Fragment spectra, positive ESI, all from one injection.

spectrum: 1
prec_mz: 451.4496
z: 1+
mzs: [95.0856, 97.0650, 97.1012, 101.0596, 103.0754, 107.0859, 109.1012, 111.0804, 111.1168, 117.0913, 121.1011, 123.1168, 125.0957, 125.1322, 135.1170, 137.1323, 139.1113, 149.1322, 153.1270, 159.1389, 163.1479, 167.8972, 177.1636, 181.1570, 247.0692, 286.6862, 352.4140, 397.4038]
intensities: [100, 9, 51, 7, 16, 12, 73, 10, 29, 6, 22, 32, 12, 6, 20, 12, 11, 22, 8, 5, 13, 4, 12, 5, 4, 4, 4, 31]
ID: The ion is best explained as C30H59O2+. Retention 4168 s.
Annotated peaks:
  95.0856: C7H11+
  97.0650: C6H9O+
  97.1012: C7H13+
  101.0596: C5H9O2+
  103.0754: C5H11O2+
  107.0859: C8H11+
  109.1012: C8H13+
  111.0804: C7H11O+
  111.1168: C8H15+
  117.0913: C6H13O2+
  121.1011: C9H13+
  123.1168: C9H15+
  125.0957: C8H13O+
  125.1322: C9H17+
  135.1170: C10H15+
  137.1323: C10H17+
  139.1113: C9H15O+
  149.1322: C11H17+
  153.1270: C10H17O+
  159.1389: C9H19O2+
  163.1479: C12H19+
  177.1636: C13H21+
  397.4038: C26H53O2+ loss of C4H6

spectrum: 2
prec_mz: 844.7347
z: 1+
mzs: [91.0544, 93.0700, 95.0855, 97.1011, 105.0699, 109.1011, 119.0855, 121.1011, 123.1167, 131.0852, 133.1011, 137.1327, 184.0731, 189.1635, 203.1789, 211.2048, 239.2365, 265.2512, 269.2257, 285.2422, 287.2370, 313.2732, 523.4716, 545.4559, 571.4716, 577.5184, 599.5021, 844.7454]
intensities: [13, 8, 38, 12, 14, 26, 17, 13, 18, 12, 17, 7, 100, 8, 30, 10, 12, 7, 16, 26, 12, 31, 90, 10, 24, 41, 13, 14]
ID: [M+NH4]+ of TG 50:4, C53H94O6 (rule-based lipid annotation). Retention 4184 s.
Annotated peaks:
  91.0544: C7H7+
  93.0700: C7H9+
  95.0855: C7H11+
  97.1011: C7H13+
  105.0699: C8H9+
  109.1011: C8H13+
  119.0855: C9H11+
  121.1011: C9H13+
  123.1167: C9H15+
  131.0852: C10H11+
  133.1011: C10H13+
  137.1327: C10H17+
  189.1635: C14H21+
  203.1789: C15H23+
  211.2048: C14H27O+
  239.2365: C16H31O+
  265.2512: C18H33O+
  269.2257: C20H29+
  285.2422: C17H33O3+
  287.2370: C20H31O+
  313.2732: C19H37O3+
  523.4716: C33H63O4+
  545.4559: C35H61O4+
  571.4716: C37H63O4+
  577.5184: C37H69O4+
  599.5021: C39H67O4+
  844.7454: precursor

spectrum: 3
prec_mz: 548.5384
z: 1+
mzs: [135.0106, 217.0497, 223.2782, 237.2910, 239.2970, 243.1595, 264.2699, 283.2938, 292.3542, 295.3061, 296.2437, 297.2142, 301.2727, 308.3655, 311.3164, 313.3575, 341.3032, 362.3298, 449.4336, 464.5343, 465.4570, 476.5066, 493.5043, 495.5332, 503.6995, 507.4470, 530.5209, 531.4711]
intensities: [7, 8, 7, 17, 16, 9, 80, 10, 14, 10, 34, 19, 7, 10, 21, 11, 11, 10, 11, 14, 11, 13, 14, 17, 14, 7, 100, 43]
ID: [M+H-H2O]+ of Cer 18:1;O2/18:0, C36H71NO3 (rule-based lipid annotation). Double-bond positions are not determined. Retention 4217 s.
Annotated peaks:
  449.4336: C30H57O2+ loss of C6H13N

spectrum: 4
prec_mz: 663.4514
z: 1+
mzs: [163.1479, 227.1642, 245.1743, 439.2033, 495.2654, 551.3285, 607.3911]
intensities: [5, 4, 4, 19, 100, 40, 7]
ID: Putatively Tris(2,4-di-tert-butylphenyl)phosphate (C42H63O4P, [M+H]+): CC(C)(C)c1ccc(OP(=O)(Oc2ccc(C(C)(C)C)cc2C(C)(C)C)Oc2ccc(C(C)(C)C)cc2C(C)(C)C)c(C(C)(C)C)c1. Retention 3996 s.
Annotated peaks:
  439.2033: C26H32O4P+
  495.2654: C30H40O4P+
  551.3285: C34H48O4P+
  607.3911: C38H56O4P+ loss of C4H8

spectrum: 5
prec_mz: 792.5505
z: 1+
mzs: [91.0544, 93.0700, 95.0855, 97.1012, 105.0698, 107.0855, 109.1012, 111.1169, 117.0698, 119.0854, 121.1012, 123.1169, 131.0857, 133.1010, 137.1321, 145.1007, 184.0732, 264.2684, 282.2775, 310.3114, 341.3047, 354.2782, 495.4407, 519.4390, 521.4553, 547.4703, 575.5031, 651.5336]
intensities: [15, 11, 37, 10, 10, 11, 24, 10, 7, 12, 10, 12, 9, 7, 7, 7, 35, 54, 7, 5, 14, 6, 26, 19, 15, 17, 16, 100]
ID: Ion formula C45H79NO8P+; adduct and structure open. Estimated probability 1.00. Retention 4133 s.
Annotated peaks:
  91.0544: C7H7+
  93.0700: C7H9+
  95.0855: C7H11+
  97.1012: C7H13+
  105.0698: C8H9+
  107.0855: C8H11+
  109.1012: C8H13+
  111.1169: C8H15+
  117.0698: C9H9+
  119.0854: C9H11+
  121.1012: C9H13+
  123.1169: C9H15+
  131.0857: C10H11+
  133.1010: C10H13+
  137.1321: C10H17+
  145.1007: C11H13+
  184.0732: C5H15NO4P+
  264.2684: C18H34N+
  310.3114: C20H40NO+
  341.3047: C21H41O3+
  495.4407: C31H59O4+
  519.4390: C33H59O4+
  521.4553: C33H61O4+
  547.4703: C35H63O4+
  575.5031: C37H67O4+
  651.5336: C43H71O4+

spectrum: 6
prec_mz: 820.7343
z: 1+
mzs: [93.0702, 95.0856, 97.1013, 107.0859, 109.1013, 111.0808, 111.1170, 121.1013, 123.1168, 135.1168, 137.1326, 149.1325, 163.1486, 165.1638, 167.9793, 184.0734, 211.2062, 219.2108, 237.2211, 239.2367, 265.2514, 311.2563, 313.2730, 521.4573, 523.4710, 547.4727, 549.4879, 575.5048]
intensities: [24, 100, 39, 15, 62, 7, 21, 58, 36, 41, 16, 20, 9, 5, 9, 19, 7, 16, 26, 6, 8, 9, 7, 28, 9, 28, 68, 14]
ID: Lipid: TG 48:2 (C51H94O6, [M+NH4]+). Sum composition; the individual chains are not resolved. Retention 4186 s.
Annotated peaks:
  93.0702: C7H9+
  95.0856: C7H11+
  97.1013: C7H13+
  107.0859: C8H11+
  109.1013: C8H13+
  111.0808: C7H11O+
  111.1170: C8H15+
  121.1013: C9H13+
  123.1168: C9H15+
  135.1168: C10H15+
  137.1326: C10H17+
  149.1325: C11H17+
  163.1486: C12H19+
  165.1638: C12H21+
  211.2062: C14H27O+
  219.2108: C16H27+
  237.2211: C16H29O+
  239.2367: C16H31O+
  265.2514: C18H33O+
  313.2730: C19H37O3+
  521.4573: C33H61O4+
  523.4710: C33H63O4+
  547.4727: C35H63O4+
  549.4879: C35H65O4+
  575.5048: C37H67O4+

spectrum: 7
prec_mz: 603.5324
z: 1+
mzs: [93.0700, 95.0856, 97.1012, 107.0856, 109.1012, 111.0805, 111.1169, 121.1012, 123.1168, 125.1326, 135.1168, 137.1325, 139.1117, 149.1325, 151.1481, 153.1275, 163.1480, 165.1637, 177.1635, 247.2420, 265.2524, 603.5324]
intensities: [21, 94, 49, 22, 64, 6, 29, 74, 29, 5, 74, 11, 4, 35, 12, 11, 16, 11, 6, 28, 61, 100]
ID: Ion C39H71O4+, likely [M+H-H2O]+ of C39H72O5; structure open. Likely class: Glycerolipids. Estimated probability 0.96. Retention 4131 s.
Annotated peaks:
  93.0700: C7H9+
  95.0856: C7H11+
  97.1012: C7H13+
  107.0856: C8H11+
  109.1012: C8H13+
  111.0805: C7H11O+
  111.1169: C8H15+
  121.1012: C9H13+
  123.1168: C9H15+
  125.1326: C9H17+
  135.1168: C10H15+
  137.1325: C10H17+
  139.1117: C9H15O+
  149.1325: C11H17+
  151.1481: C11H19+
  153.1275: C10H17O+
  163.1480: C12H19+
  165.1637: C12H21+
  177.1635: C13H21+
  247.2420: C18H31+
  265.2524: C18H33O+
  603.5324: precursor

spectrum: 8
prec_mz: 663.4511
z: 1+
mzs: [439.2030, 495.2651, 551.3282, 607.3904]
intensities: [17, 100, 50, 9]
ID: Putatively Tris(2,4-di-tert-butylphenyl)phosphate (C42H63O4P, [M+H]+): CC(C)(C)c1ccc(OP(=O)(Oc2ccc(C(C)(C)C)cc2C(C)(C)C)Oc2ccc(C(C)(C)C)cc2C(C)(C)C)c(C(C)(C)C)c1. Retention 4114 s.
Annotated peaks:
  439.2030: C26H32O4P+
  495.2651: C30H40O4P+
  551.3282: C34H48O4P+
  607.3904: C38H56O4P+ loss of C4H8

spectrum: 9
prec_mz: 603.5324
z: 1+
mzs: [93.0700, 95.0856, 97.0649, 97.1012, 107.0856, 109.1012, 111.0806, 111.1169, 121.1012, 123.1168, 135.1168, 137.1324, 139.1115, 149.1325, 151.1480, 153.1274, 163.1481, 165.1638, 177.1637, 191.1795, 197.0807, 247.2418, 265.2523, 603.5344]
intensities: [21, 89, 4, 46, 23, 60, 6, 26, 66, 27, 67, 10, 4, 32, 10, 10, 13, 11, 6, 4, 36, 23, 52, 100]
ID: Ion C39H71O4+, likely [M+H-H2O]+ of C39H72O5; structure open. Estimated probability 0.96. Retention 4057 s.
Annotated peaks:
  93.0700: C7H9+
  95.0856: C7H11+
  97.0649: C6H9O+
  97.1012: C7H13+
  107.0856: C8H11+
  109.1012: C8H13+
  111.0806: C7H11O+
  111.1169: C8H15+
  121.1012: C9H13+
  123.1168: C9H15+
  135.1168: C10H15+
  137.1324: C10H17+
  139.1115: C9H15O+
  149.1325: C11H17+
  151.1480: C11H19+
  153.1274: C10H17O+
  163.1481: C12H19+
  165.1638: C12H21+
  177.1637: C13H21+
  191.1795: C14H23+
  197.0807: C10H13O4+
  247.2418: C18H31+
  265.2523: C18H33O+
  603.5344: precursor

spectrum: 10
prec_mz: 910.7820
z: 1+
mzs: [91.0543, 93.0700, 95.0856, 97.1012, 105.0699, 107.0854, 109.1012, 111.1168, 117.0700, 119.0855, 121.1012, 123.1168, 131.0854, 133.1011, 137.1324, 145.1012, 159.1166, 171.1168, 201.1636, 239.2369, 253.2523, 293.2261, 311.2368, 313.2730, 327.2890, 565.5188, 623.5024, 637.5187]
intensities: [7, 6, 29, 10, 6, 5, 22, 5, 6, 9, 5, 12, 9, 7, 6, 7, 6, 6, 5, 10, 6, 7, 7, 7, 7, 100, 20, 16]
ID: triacylglycerol; TG 55:6; C58H100O6; [M+NH4]+. Retention 4241 s.
Annotated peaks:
  91.0543: C7H7+
  93.0700: C7H9+
  95.0856: C7H11+
  97.1012: C7H13+
  105.0699: C8H9+
  107.0854: C8H11+
  109.1012: C8H13+
  111.1168: C8H15+
  117.0700: C9H9+
  119.0855: C9H11+
  121.1012: C9H13+
  123.1168: C9H15+
  131.0854: C10H11+
  133.1011: C10H13+
  137.1324: C10H17+
  145.1012: C11H13+
  159.1166: C12H15+
  171.1168: C13H15+
  201.1636: C15H21+
  239.2369: C16H31O+
  253.2523: C17H33O+
  293.2261: C22H29+
  311.2368: C22H31O+
  313.2730: C19H37O3+
  327.2890: C20H39O3+
  565.5188: C36H69O4+
  623.5024: C41H67O4+
  637.5187: C42H69O4+

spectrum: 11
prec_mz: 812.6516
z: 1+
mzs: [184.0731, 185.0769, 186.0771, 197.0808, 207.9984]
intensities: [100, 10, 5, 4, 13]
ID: The ion is best explained as C47H91NO7P+. Retention 4026 s.
Annotated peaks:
  184.0731: C5H15NO4P+
  197.0808: C10H13O4+

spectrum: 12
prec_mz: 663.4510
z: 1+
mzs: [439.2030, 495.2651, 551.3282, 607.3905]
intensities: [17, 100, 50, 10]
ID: [M+H]+ of Tris(2,4-di-tert-butylphenyl)phosphate (C42H63O4P); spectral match. CC(C)(C)c1ccc(OP(=O)(Oc2ccc(C(C)(C)C)cc2C(C)(C)C)Oc2ccc(C(C)(C)C)cc2C(C)(C)C)c(C(C)(C)C)c1. Retention 4187 s.
Annotated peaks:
  439.2030: C26H32O4P+
  495.2651: C30H40O4P+
  551.3282: C34H48O4P+
  607.3905: C38H56O4P+ loss of C4H8

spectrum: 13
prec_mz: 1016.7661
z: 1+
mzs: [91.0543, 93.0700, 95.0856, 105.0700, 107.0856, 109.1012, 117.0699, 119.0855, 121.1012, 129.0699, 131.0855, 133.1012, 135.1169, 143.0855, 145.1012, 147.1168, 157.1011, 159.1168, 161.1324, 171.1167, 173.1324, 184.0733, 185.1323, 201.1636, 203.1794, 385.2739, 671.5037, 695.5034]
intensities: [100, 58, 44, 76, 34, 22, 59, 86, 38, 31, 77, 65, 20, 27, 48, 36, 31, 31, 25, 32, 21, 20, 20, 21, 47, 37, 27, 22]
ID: Ion C67H102NO6+, likely [M+NH4]+ of C67H98O6; structure open. Likely class: Glycerolipids. Estimated probability 0.98. Retention 4080 s.
Annotated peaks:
  91.0543: C7H7+
  93.0700: C7H9+
  95.0856: C7H11+
  105.0700: C8H9+
  107.0856: C8H11+
  109.1012: C8H13+
  117.0699: C9H9+
  119.0855: C9H11+
  121.1012: C9H13+
  129.0699: C10H9+
  131.0855: C10H11+
  133.1012: C10H13+
  135.1169: C10H15+
  143.0855: C11H11+
  145.1012: C11H13+
  147.1168: C11H15+
  157.1011: C12H13+
  159.1168: C12H15+
  161.1324: C12H17+
  171.1167: C13H15+
  173.1324: C13H17+
  184.0733: C9H12O4+•
  185.1323: C14H17+
  201.1636: C15H21+
  203.1794: C15H23+
  385.2739: C25H37O3+
  671.5037: C45H67O4+
  695.5034: C47H67O4+

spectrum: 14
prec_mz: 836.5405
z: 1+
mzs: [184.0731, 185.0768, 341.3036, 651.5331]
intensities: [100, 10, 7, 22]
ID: Ion C46H79NO10P+, likely [M+H]+ of C46H78NO10P; structure open. Estimated probability 0.99. Retention 3985 s.
Annotated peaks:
  184.0731: C5H15NO4P+
  341.3036: C21H41O3+

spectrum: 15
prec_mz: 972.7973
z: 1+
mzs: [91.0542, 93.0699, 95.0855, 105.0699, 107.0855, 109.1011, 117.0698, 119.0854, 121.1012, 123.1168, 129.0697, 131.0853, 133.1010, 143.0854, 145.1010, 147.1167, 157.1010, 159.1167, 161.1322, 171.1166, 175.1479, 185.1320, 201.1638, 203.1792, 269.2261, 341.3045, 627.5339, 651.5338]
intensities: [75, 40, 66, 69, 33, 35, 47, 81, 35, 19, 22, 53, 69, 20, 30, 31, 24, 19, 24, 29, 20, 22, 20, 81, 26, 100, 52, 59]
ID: triacylglycerol; TG 60:10; C63H102O6; [M+NH4]+. Only the total of carbons and double bonds is known. Retention 4225 s.
Annotated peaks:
  91.0542: C7H7+
  93.0699: C7H9+
  95.0855: C7H11+
  105.0699: C8H9+
  107.0855: C8H11+
  109.1011: C8H13+
  117.0698: C9H9+
  119.0854: C9H11+
  121.1012: C9H13+
  123.1168: C9H15+
  129.0697: C10H9+
  131.0853: C10H11+
  133.1010: C10H13+
  143.0854: C11H11+
  145.1010: C11H13+
  147.1167: C11H15+
  157.1010: C12H13+
  159.1167: C12H15+
  161.1322: C12H17+
  171.1166: C13H15+
  175.1479: C13H19+
  185.1320: C14H17+
  201.1638: C15H21+
  203.1792: C15H23+
  269.2261: C20H29+
  341.3045: C21H41O3+
  627.5339: C41H71O4+
  651.5338: C43H71O4+

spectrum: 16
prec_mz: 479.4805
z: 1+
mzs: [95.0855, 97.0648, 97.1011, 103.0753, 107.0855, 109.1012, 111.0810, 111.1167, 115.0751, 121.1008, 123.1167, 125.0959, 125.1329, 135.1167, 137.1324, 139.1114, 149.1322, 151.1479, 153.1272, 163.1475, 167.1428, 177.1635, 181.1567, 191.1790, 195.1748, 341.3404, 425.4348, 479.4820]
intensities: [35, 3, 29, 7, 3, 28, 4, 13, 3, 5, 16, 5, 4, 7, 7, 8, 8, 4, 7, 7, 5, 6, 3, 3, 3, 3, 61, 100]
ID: Best ion formula, uncertain: C32H63O2+. Estimated probability 0.58. Retention 4206 s.
Annotated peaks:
  95.0855: C7H11+
  97.0648: C6H9O+
  97.1011: C7H13+
  103.0753: C5H11O2+
  107.0855: C8H11+
  109.1012: C8H13+
  111.0810: C7H11O+
  111.1167: C8H15+
  115.0751: C6H11O2+
  121.1008: C9H13+
  123.1167: C9H15+
  125.0959: C8H13O+
  125.1329: C9H17+
  135.1167: C10H15+
  137.1324: C10H17+
  139.1114: C9H15O+
  149.1322: C11H17+
  151.1479: C11H19+
  153.1272: C10H17O+
  163.1475: C12H19+
  167.1428: C11H19O+
  177.1635: C13H21+
  191.1790: C14H23+
  195.1748: C13H23O+
  341.3404: C22H45O2+
  425.4348: C28H57O2+ loss of C4H6
  479.4820: precursor

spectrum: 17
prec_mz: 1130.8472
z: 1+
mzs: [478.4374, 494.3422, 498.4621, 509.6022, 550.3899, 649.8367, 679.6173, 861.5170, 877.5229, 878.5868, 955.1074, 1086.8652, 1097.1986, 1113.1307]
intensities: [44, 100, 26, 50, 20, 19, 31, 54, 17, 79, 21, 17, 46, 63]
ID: Unassigned. Retention 4037 s.

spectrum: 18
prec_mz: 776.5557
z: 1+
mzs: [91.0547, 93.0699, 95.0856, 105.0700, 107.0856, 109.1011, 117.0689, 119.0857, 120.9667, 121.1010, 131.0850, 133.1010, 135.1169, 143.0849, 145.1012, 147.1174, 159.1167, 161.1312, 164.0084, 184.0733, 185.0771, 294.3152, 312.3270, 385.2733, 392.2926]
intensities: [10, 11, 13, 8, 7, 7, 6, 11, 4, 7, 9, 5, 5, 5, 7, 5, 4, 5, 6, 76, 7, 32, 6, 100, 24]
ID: Ion formula C45H79NO7P+; adduct and structure open. Likely class: Glycerophospholipids. Estimated probability 1.00. Retention 4234 s.
Annotated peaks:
  91.0547: C7H7+
  93.0699: C7H9+
  95.0856: C7H11+
  105.0700: C8H9+
  107.0856: C8H11+
  109.1011: C8H13+
  117.0689: C9H9+
  119.0857: C9H11+
  121.1010: C9H13+
  131.0850: C10H11+
  133.1010: C10H13+
  135.1169: C10H15+
  143.0849: C11H11+
  145.1012: C11H13+
  147.1174: C11H15+
  159.1167: C12H15+
  184.0733: C5H15NO4P+
  294.3152: C20H40N+
  312.3270: C20H42NO+
  385.2733: C25H37O3+
  392.2926: C20H43NO4P+

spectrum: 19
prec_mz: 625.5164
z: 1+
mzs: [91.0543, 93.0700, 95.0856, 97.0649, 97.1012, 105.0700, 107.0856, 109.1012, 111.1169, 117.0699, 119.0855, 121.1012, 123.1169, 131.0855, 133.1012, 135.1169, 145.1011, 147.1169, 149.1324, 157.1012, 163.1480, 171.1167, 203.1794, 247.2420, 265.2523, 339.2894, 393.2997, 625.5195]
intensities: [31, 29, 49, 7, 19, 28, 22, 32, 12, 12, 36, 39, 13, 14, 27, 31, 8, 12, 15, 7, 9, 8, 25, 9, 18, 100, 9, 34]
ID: Ion C41H69O4+, likely [M+H-H2O]+ of C41H70O5; structure open. Estimated probability 0.98. Retention 4002 s.
Annotated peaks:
  91.0543: C7H7+
  93.0700: C7H9+
  95.0856: C7H11+
  97.0649: C6H9O+
  97.1012: C7H13+
  105.0700: C8H9+
  107.0856: C8H11+
  109.1012: C8H13+
  111.1169: C8H15+
  117.0699: C9H9+
  119.0855: C9H11+
  121.1012: C9H13+
  123.1169: C9H15+
  131.0855: C10H11+
  133.1012: C10H13+
  135.1169: C10H15+
  145.1011: C11H13+
  147.1169: C11H15+
  149.1324: C11H17+
  157.1012: C12H13+
  163.1480: C12H19+
  171.1167: C13H15+
  203.1794: C15H23+
  247.2420: C18H31+
  265.2523: C18H33O+
  339.2894: C21H39O3+
  393.2997: C24H41O4+
  625.5195: precursor

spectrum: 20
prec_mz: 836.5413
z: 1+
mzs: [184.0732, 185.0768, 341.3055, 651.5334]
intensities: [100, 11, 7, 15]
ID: Ion C46H79NO10P+, likely [M+H]+ of C46H78NO10P; structure open. Estimated probability 0.99. Retention 4067 s.
Annotated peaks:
  184.0732: C5H15NO4P+
  341.3055: C21H41O3+

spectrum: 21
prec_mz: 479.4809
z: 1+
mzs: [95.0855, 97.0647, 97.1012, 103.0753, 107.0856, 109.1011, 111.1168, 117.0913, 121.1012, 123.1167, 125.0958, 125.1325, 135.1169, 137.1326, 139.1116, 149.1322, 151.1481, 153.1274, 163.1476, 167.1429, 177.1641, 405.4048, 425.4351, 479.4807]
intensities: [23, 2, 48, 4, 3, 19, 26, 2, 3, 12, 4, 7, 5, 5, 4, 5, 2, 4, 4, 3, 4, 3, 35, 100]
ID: Best ion formula, uncertain: C32H63O2+. Estimated probability 0.58. Retention 4145 s.
Annotated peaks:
  95.0855: C7H11+
  97.0647: C6H9O+
  97.1012: C7H13+
  103.0753: C5H11O2+
  107.0856: C8H11+
  109.1011: C8H13+
  111.1168: C8H15+
  117.0913: C6H13O2+
  121.1012: C9H13+
  123.1167: C9H15+
  125.0958: C8H13O+
  125.1325: C9H17+
  135.1169: C10H15+
  137.1326: C10H17+
  139.1116: C9H15O+
  149.1322: C11H17+
  151.1481: C11H19+
  153.1274: C10H17O+
  163.1476: C12H19+
  167.1429: C11H19O+
  177.1641: C13H21+
  425.4351: C28H57O2+ loss of C4H6
  479.4807: precursor

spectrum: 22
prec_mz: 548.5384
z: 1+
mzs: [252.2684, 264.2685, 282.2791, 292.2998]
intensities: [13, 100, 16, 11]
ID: ceramide; Cer 18:1;O2/18:0; C36H71NO3; [M+H-H2O]+. Double-bond positions are not determined. Retention 4216 s.
Annotated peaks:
  252.2684: C17H34N+
  264.2685: C18H34N+
  282.2791: C18H36NO+
  292.2998: C20H38N+

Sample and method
Species: Mus musculus
Instrument: LTQ Orbitrap Velos
Sample metadata: method: LC-MS/MS lipidomics, positive mode, C18 150 mm; time: 2 days; extract: MPLEx chloroform/methanol, lipid phase; strain: C57BL/6J; treatment: West Nile virus E218A mutant; material: brain cortex
Project: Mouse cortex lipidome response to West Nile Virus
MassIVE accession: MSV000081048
